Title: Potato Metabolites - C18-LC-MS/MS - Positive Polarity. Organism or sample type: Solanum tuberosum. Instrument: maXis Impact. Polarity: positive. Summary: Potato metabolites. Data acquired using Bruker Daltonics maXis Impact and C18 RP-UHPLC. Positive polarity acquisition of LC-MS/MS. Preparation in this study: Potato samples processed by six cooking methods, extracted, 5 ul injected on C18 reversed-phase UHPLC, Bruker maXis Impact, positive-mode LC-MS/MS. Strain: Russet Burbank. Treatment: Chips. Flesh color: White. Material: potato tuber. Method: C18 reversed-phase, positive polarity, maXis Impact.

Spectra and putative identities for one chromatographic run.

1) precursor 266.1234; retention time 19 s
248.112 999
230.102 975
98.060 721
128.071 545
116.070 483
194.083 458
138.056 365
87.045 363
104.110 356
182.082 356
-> Likely formula C10H19NO7 ([M+H]+, ion C10H20NO7+). Confidence 0.97.
Ranked candidates for C10H19NO7 [M+H]+: 0.15 1-[(3-carboxypropyl)amino]-1-deoxy-fructofuranose, O=C(O)CCCNCC1(O)OC(CO)C(O)C1O; 0.12 O=CC(NCCCC(=O)O)C(O)C(O)C(O)CO (in silico); 0.05 O=C(O)CCCNCC1OC(O)(CO)C(O)C1O; 0.05 O=C(O)CCCNC1C(O)OC(CO)C(O)C1O; 0.05 O=C(O)CCCNCC1(O)OCC(O)C(O)C1O; 0.58 something else
Peak formulas, by exact mass: 248.112 C10H18NO6+; 230.102 C10H16NO5+; 182.082 C9H12NO3+; 138.056 C7H8NO2+; 128.071 C6H10NO2+; 116.070 C5H10NO2+; 98.060 C5H8NO+

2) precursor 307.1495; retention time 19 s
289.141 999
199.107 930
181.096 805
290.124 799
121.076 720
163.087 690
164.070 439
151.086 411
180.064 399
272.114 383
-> Tentative composition C12H23N2O7+. Another ion of the same compound would help confirm this. Confidence 0.60.
Peak formulas, by exact mass: 290.124 C12H20NO7+; 289.141 C12H21N2O6+; 272.114 C12H18NO6+; 199.107 C9H15N2O3+; 181.096 C9H13N2O2+; 180.064 C9H10NO3+; 164.070 C9H10NO2+; 163.087 C9H11N2O+; 151.086 C8H11N2O+; 121.076 C7H9N2+

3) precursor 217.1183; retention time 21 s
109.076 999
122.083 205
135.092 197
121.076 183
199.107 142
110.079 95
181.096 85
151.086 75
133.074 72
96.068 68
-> Likely formula C9H16N2O4 ([M+H]+, ion C9H17N2O4+). Confidence 0.97.
Peak formulas, by exact mass: 199.107 C9H15N2O3+; 181.096 C9H13N2O2+; 151.086 C8H11N2O+; 122.083 C7H10N2+•; 121.076 C7H9N2+; 109.076 C6H9N2+

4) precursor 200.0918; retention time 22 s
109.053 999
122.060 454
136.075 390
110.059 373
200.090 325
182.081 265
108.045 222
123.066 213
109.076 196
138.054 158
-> Ion formula C9H14NO4+; adduct and structure open. Confidence 1.00.
Peak formulas, by exact mass: 200.090 C9H14NO4+ (precursor); 182.081 C9H12NO3+; 138.054 C7H8NO2+; 136.075 C8H10NO+; 122.060 C7H8NO+; 110.059 C6H8NO+; 109.053 C6H7NO+•; 108.045 C6H6NO+

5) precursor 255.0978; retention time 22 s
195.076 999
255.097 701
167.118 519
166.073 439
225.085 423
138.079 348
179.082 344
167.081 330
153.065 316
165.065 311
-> Ion formula C11H15N2O5+; adduct and structure open. Confidence 0.91.
Peak formulas, by exact mass: 255.097 C11H15N2O5+ (precursor); 225.085 C10H13N2O4+; 195.076 C9H11N2O3+; 179.082 C9H11N2O2+; 167.118 C9H15N2O+; 167.081 C8H11N2O2+; 166.073 C8H10N2O2+•; 165.065 C8H9N2O2+; 153.065 C7H9N2O2+; 138.079 C7H10N2O+•

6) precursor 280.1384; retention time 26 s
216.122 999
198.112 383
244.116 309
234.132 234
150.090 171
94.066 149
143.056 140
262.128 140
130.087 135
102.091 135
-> Likely formula C11H21NO7 ([M+H]+, ion C11H22NO7+). Class: Carboxylic acids and derivatives. Confidence 0.91.
Ranked candidates for C11H21NO7 [M+H]+: 0.22 CC(C)C(NCC(=O)C(O)C(O)C(O)CO)C(=O)O; 0.20 N-(1-Deoxy-1-fructosyl)valine, CC(C)C(NCC1(O)OC(CO)C(O)C1O)C(=O)O; 0.19 N-(1-deoxy-fructopyranos-1-yl)-valine betaine, CC(C)C(NCC1(O)OCC(O)C(O)C1O)C(=O)O; 0.08 CC(C)C(NC(C=O)C(O)C(O)C(O)CO)C(=O)O; 0.31 something else
Peak formulas, by exact mass: 262.128 C11H20NO6+; 244.116 C11H18NO5+; 234.132 C10H20NO5+; 216.122 C10H18NO4+; 198.112 C10H16NO3+; 150.090 C9H12NO+; 130.087 C6H12NO2+; 102.091 C5H12NO+; 94.066 C6H8N+

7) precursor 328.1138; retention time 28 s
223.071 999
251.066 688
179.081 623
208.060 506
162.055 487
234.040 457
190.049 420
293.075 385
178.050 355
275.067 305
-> Likely formula C13H17N3O7 ([M+H]+, ion C13H18N3O7+). Confidence 0.90.
Peak formulas, by exact mass: 293.075 C13H13N2O6+; 275.067 C13H11N2O5+; 251.066 C11H11N2O5+; 234.040 C11H8NO5+; 223.071 C10H11N2O4+; 208.060 C10H10NO4+; 190.049 C10H8NO3+; 179.081 C9H11N2O2+; 178.050 C9H8NO3+; 162.055 C9H8NO2+

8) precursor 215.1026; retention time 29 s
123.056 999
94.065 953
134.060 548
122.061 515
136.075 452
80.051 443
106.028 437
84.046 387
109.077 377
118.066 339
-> Ion formula C9H15N2O4+; adduct and structure open. Confidence 0.94.
Peak formulas, by exact mass: 136.075 C8H10NO+; 134.060 C8H8NO+; 123.056 C6H7N2O+; 122.061 C7H8NO+; 118.066 C8H8N+; 109.077 C6H9N2+; 106.028 C6H4NO+; 94.065 C6H8N+

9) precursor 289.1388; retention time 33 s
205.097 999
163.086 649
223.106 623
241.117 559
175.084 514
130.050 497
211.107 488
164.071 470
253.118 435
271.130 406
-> Likely formula C12H20N2O6 ([M+H]+, ion C12H21N2O6+). Confidence 0.97.
Peak formulas, by exact mass: 271.130 C12H19N2O5+; 253.118 C12H17N2O4+; 241.117 C11H17N2O4+; 223.106 C11H15N2O3+; 211.107 C10H15N2O3+; 205.097 C11H13N2O2+; 164.071 C9H10NO2+; 163.086 C9H11N2O+; 130.050 C5H8NO3+

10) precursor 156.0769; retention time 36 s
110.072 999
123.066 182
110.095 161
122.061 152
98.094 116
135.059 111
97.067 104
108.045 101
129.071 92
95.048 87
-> Likely formula C6H9N3O2 ([M+H]+, ion C6H10N3O2+). Class: Carboxylic acids and derivatives. Confidence 0.96.
Ranked candidates for C6H9N3O2 [M+H]+: 0.32 histidine, NC(Cc1c[nH]cn1)C(=O)O; 0.06 Cc1ncc(N)n1CC(=O)O (in silico); 0.05 2-amino-1,3-diazabicyclo[3.2.0]hept-2-ene-7-carboxylic acid, NC1=NCC2CC(C(=O)O)N12; 0.04 3-(1-Pyrazolyl)-alanine, NC(Cn1cccn1)C(=O)O; 0.53 something else
Peak formulas, by exact mass: 110.072 C5H8N3+

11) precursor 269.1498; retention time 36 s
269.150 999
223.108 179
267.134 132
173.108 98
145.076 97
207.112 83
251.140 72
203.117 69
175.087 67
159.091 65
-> Ion formula C13H21N2O4+; adduct and structure open. Confidence 0.94.
Peak formulas, by exact mass: 269.150 C13H21N2O4+ (precursor); 251.140 C13H19N2O3+; 223.108 C11H15N2O3+; 207.112 C11H15N2O2+; 203.117 C12H15N2O+; 175.087 C10H11N2O+; 173.108 C11H13N2+; 159.091 C10H11N2+; 145.076 C9H9N2+

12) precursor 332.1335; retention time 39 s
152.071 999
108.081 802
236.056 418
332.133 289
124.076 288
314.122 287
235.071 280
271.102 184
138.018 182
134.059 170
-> Likely formula C14H21NO8 ([M+H]+, ion C14H22NO8+). Confidence 0.99.
Ranked candidates for C14H21NO8 [M+H]+: 0.07 Cc1ncc(COCC2OC(O)C(O)C(O)C2O)c(CO)c1O; 0.04 Pyridoxine + O-Hex, Cc1ncc(COC2OC(CO)C(O)C(O)C2O)c(CO)c1O; 0.89 something else
Peak formulas, by exact mass: 332.133 C14H22NO8+ (precursor); 314.122 C14H20NO7+; 236.056 C11H10NO5+; 152.071 C8H10NO2+; 138.018 C6H4NO3+; 134.059 C8H8NO+; 124.076 C7H10NO+; 108.081 C7H10N+

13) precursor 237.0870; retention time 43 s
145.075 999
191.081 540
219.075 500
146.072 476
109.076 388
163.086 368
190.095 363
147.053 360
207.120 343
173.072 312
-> Ion formula C11H13N2O4+; adduct and structure open. Confidence 0.95.
Peak formulas, by exact mass: 219.075 C11H11N2O3+; 191.081 C10H11N2O2+; 173.072 C10H9N2O+; 163.086 C9H11N2O+; 146.072 C10H10O+•; 145.075 C9H9N2+; 109.076 C6H9N2+

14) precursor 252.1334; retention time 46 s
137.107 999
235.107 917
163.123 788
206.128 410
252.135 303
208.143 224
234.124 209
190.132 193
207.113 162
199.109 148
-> Likely formula C12H17N3O3 ([M+H]+, ion C12H18N3O3+). Confidence 0.81.
Peak formulas, by exact mass: 252.135 C12H18N3O3+ (precursor); 235.107 C12H15N2O3+; 234.124 C12H16N3O2+; 208.143 C11H18N3O+; 207.113 C11H15N2O2+; 206.128 C11H16N3O+; 199.109 C9H15N2O3+; 163.123 C10H15N2+; 137.107 C8H13N2+

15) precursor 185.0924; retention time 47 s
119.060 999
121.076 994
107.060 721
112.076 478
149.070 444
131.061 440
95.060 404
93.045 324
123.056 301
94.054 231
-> Likely formula C8H12N2O3 ([M+H]+, ion C8H13N2O3+). Class: Diazines. Confidence 0.98.
Ranked candidates for C8H12N2O3 [M+H]+: 0.49 4-pyrazin-2-ylbutane-1,2,3-triol, OCC(O)C(O)Cc1cnccn1; 0.04 3-[3-(hydroxymethyl)pyrazin-2-yl]propane-1,2-diol, OCc1nccnc1CC(O)CO; 0.47 something else
Peak formulas, by exact mass: 149.070 C8H9N2O+; 131.061 C8H7N2+; 123.056 C6H7N2O+; 121.076 C7H9N2+; 119.060 C7H7N2+; 112.076 C6H10NO+; 107.060 C6H7N2+; 95.060 C5H7N2+; 93.045 C5H5N2+

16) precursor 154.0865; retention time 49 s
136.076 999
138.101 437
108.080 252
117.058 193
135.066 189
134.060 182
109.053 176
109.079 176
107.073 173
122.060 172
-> Likely formula C8H11NO2 ([M+H]+, ion C8H12NO2+). Confidence 0.92.
Peak formulas, by exact mass: 136.076 C8H10NO+; 122.060 C7H8NO+; 117.058 C8H7N+•; 109.053 C6H7NO+•; 108.080 C7H10N+; 107.073 C7H9N+•

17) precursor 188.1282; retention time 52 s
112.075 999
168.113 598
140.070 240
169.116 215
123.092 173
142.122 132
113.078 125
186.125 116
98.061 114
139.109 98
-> Likely formula C9H17NO3 ([M+H]+, ion C9H18NO3+). Confidence 0.97.
Peak formulas, by exact mass: 142.122 C8H16NO+; 140.070 C7H10NO2+; 112.075 C6H10NO+; 98.061 C5H8NO+

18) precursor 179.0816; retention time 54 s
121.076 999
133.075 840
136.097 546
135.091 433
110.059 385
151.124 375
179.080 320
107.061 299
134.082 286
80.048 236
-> Ion formula C9H11N2O2+; adduct and structure open. Confidence 0.99.
Peak formulas, by exact mass: 179.080 C9H11N2O2+ (precursor); 133.075 C8H9N2+; 121.076 C7H9N2+; 110.059 C6H8NO+; 107.061 C6H7N2+; 80.048 C5H6N+

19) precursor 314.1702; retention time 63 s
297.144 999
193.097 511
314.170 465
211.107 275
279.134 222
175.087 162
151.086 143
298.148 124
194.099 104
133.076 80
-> Likely formula C14H20N2O5 ([M+NH4]+, ion C14H24N3O5+). Confidence 0.84.
Peak formulas, by exact mass: 314.170 C14H24N3O5+ (precursor); 297.144 C14H21N2O5+; 279.134 C14H19N2O4+; 211.107 C10H15N2O3+; 193.097 C10H13N2O2+; 151.086 C8H11N2O+; 133.076 C8H9N2+

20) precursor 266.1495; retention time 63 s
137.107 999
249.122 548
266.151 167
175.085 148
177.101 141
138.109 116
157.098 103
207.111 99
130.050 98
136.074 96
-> Likely formula C13H19N3O3 ([M+H]+, ion C13H20N3O3+). Confidence 0.92.
Peak formulas, by exact mass: 266.151 C13H20N3O3+ (precursor); 249.122 C13H17N2O3+; 177.101 C10H13N2O+; 157.098 C7H13N2O2+; 137.107 C8H13N2+; 130.050 C5H8NO3+

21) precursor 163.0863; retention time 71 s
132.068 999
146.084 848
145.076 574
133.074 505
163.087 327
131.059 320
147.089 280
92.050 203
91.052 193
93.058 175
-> Likely formula C9H10N2O ([M+H]+, ion C9H11N2O+). Confidence 0.97.
Ranked candidates for C9H10N2O [M+H]+: 0.13 Cc1ncc2cccn2c1CO (in silico); 0.04 (3-methyl-2H-pyrrolo[2,3-b]pyridin-5-yl)methanol, CC1=c2cc(CO)cnc2=NC1; 0.83 something else
Peak formulas, by exact mass: 163.087 C9H11N2O+ (precursor); 146.084 C9H10N2+•; 145.076 C9H9N2+; 132.068 C8H8N2+•; 93.058 C6H7N+•; 92.050 C6H6N+

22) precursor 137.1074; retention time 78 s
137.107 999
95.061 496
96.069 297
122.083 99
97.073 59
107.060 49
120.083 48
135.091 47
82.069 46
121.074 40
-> Ion formula C8H13N2+; adduct and structure open. Confidence 1.00.
Peak formulas, by exact mass: 137.107 C8H13N2+ (precursor); 122.083 C7H10N2+•; 107.060 C6H7N2+; 95.061 C5H7N2+

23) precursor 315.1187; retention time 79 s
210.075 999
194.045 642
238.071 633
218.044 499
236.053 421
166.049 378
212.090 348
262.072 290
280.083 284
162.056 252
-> Ion formula C13H19N2O7+; adduct and structure open. Confidence 0.94.
Peak formulas, by exact mass: 280.083 C13H14NO6+; 262.072 C13H12NO5+; 238.071 C11H12NO5+; 218.044 C11H8NO4+; 212.090 C10H14NO4+; 210.075 C10H12NO4+; 194.045 C9H8NO4+; 166.049 C8H8NO3+; 162.056 C9H8NO2+

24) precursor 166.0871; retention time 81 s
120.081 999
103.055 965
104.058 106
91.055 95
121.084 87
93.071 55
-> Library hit: Phenylalanine; C9H11NO2; [M+H]+; C(N)(Cc1ccccc1)C(=O)O.
Peak formulas, by exact mass: 120.081 C8H10N+ phenylalanine immonium; 103.055 C8H7+; 93.071 C7H9+ (piece *Cc1ccccc1); 91.055 C7H7+ benzyl/tropylium

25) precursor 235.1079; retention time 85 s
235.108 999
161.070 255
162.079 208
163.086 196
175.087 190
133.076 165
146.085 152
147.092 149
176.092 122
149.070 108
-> Likely formula C12H14N2O3 ([M+H]+, ion C12H15N2O3+). Confidence 0.84.
Peak formulas, by exact mass: 235.108 C12H15N2O3+ (precursor); 175.087 C10H11N2O+; 163.086 C9H11N2O+; 162.079 C9H10N2O+•; 161.070 C9H9N2O+; 149.070 C8H9N2O+; 146.085 C9H10N2+•; 133.076 C8H9N2+

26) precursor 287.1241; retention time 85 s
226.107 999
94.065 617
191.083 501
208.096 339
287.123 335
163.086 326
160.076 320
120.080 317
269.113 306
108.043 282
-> Likely formula C12H18N2O6 ([M+H]+, ion C12H19N2O6+). Confidence 0.93.
Peak formulas, by exact mass: 287.123 C12H19N2O6+ (precursor); 269.113 C12H17N2O5+; 226.107 C11H16NO4+; 208.096 C11H14NO3+; 191.083 C10H11N2O2+; 163.086 C9H11N2O+; 160.076 C10H10NO+; 120.080 C8H10N+; 108.043 C6H6NO+; 94.065 C6H8N+

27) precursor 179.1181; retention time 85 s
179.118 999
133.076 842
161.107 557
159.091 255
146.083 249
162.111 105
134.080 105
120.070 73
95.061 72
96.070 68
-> Ion formula C10H15N2O+; adduct and structure open. Confidence 0.99.
Peak formulas, by exact mass: 179.118 C10H15N2O+ (precursor); 161.107 C10H13N2+; 146.083 C9H10N2+•; 133.076 C8H9N2+; 95.061 C5H7N2+

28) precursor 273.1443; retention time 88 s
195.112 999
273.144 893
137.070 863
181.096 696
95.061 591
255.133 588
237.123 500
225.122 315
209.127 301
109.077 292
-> Likely formula C12H20N2O5 ([M+H]+, ion C12H21N2O5+). Confidence 0.78.
Peak formulas, by exact mass: 273.144 C12H21N2O5+ (precursor); 255.133 C12H19N2O4+; 237.123 C12H17N2O3+; 225.122 C11H17N2O3+; 209.127 C11H17N2O2+; 195.112 C10H15N2O2+; 181.096 C9H13N2O2+; 137.070 C7H9N2O+; 109.077 C6H9N2+; 95.061 C5H7N2+

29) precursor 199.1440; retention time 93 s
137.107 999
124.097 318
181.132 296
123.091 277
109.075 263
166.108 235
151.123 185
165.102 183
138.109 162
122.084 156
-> Likely formula C10H18N2O2 ([M+H]+, ion C10H19N2O2+). Confidence 0.95.
Peak formulas, by exact mass: 181.132 C10H17N2O+; 165.102 C9H13N2O+; 151.123 C9H15N2+; 137.107 C8H13N2+; 123.091 C7H11N2+; 122.084 C7H10N2+•; 109.075 C6H9N2+

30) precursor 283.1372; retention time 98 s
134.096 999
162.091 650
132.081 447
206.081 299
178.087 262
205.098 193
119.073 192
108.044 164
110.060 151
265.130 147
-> Likely formula C12H18N4O4 ([M+H]+, ion C12H19N4O4+). Confidence 0.92.
Peak formulas, by exact mass: 265.130 C12H17N4O3+; 206.081 C11H12NO3+; 205.098 C11H13N2O2+; 178.087 C10H12NO2+; 162.091 C10H12NO+; 134.096 C9H12N+; 132.081 C9H10N+; 119.073 C8H9N+•; 110.060 C6H8NO+; 108.044 C6H6NO+

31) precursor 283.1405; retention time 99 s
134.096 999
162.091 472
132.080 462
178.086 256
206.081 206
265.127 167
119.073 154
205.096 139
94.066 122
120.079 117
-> Likely formula C12H18N4O4 ([M+H]+, ion C12H19N4O4+). Confidence 0.93.
Peak formulas, by exact mass: 265.127 C12H17N4O3+; 206.081 C11H12NO3+; 205.096 C11H13N2O2+; 178.086 C10H12NO2+; 162.091 C10H12NO+; 134.096 C9H12N+; 132.080 C9H10N+; 119.073 C8H9N+•

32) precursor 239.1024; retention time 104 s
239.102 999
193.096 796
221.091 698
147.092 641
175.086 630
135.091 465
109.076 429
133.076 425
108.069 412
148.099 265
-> Likely formula C11H14N2O4 ([M+H]+, ion C11H15N2O4+). Class: Carboxylic acids and derivatives. Confidence 0.95.
Peak formulas, by exact mass: 239.102 C11H15N2O4+ (precursor); 221.091 C11H13N2O3+; 193.096 C10H13N2O2+; 175.086 C10H11N2O+; 148.099 C9H12N2+•; 133.076 C8H9N2+; 109.076 C6H9N2+; 108.069 C6H8N2+•

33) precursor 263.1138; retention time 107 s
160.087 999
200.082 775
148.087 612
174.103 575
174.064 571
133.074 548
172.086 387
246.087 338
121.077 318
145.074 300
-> Tentative composition C12H15N4O3+. Confidence 0.52.
Peak formulas, by exact mass: 246.087 C12H12N3O3+; 200.082 C11H10N3O+; 174.103 C10H12N3+; 172.086 C10H10N3+; 160.087 C9H10N3+; 148.087 C8H10N3+

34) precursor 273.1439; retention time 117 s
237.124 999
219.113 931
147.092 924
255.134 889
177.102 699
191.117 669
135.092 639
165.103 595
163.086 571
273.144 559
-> Likely formula C12H20N2O5 ([M+H]+, ion C12H21N2O5+). Class: Diazines. Confidence 0.99.
Ranked candidates for C12H20N2O5 [M+H]+: 0.18 4-[5-(3,4-dihydroxybutyl)pyrazin-2-yl]butane-1,2,3-triol, OCC(O)CCc1cnc(CC(O)C(O)CO)cn1; 0.82 something else
Peak formulas, by exact mass: 273.144 C12H21N2O5+ (precursor); 255.134 C12H19N2O4+; 237.124 C12H17N2O3+; 219.113 C12H15N2O2+; 191.117 C11H15N2O+; 177.102 C10H13N2O+; 165.103 C9H13N2O+; 163.086 C9H11N2O+

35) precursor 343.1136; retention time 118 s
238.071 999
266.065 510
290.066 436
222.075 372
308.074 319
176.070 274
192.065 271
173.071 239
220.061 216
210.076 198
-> Ion formula C14H19N2O8+; adduct and structure open. Confidence 0.97.
Peak formulas, by exact mass: 308.074 C14H14NO7+; 290.066 C14H12NO6+; 266.065 C12H12NO6+; 238.071 C11H12NO5+; 222.075 C11H12NO4+; 220.061 C11H10NO4+; 210.076 C10H12NO4+; 192.065 C10H10NO3+; 176.070 C10H10NO2+; 173.071 C10H9N2O+

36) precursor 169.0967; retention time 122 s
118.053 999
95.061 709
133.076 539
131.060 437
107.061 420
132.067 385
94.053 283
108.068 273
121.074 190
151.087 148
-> Likely formula C8H12N2O2 ([M+H]+, ion C8H13N2O2+). Confidence 0.97.
Peak formulas, by exact mass: 151.087 C8H11N2O+; 133.076 C8H9N2+; 132.067 C8H8N2+•; 118.053 C7H6N2+•; 108.068 C6H8N2+•; 107.061 C6H7N2+; 95.061 C5H7N2+; 94.053 C5H6N2+•

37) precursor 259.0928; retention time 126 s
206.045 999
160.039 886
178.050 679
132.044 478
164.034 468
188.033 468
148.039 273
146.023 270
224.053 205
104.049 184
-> Ion formula C10H15N2O6+; adduct and structure open. Confidence 0.99.
Peak formulas, by exact mass: 206.045 C10H8NO4+; 188.033 C10H6NO3+; 178.050 C9H8NO3+; 164.034 C8H6NO3+; 160.039 C9H6NO2+; 148.039 C8H6NO2+; 132.044 C8H6NO+; 104.049 C7H6N+

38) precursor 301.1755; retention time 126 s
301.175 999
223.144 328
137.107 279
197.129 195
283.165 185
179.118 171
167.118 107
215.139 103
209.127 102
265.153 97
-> Formula C14H24N2O5 ([M+H]+), rings plus double bonds: 4. No structure assigned.
Peak formulas, by exact mass: 301.175 C14H25N2O5+ (precursor); 283.165 C14H23N2O4+; 265.153 C14H21N2O3+; 223.144 C12H19N2O2+; 215.139 C10H19N2O3+; 209.127 C11H17N2O2+; 197.129 C10H17N2O2+; 179.118 C10H15N2O+; 167.118 C9H15N2O+; 137.107 C8H13N2+
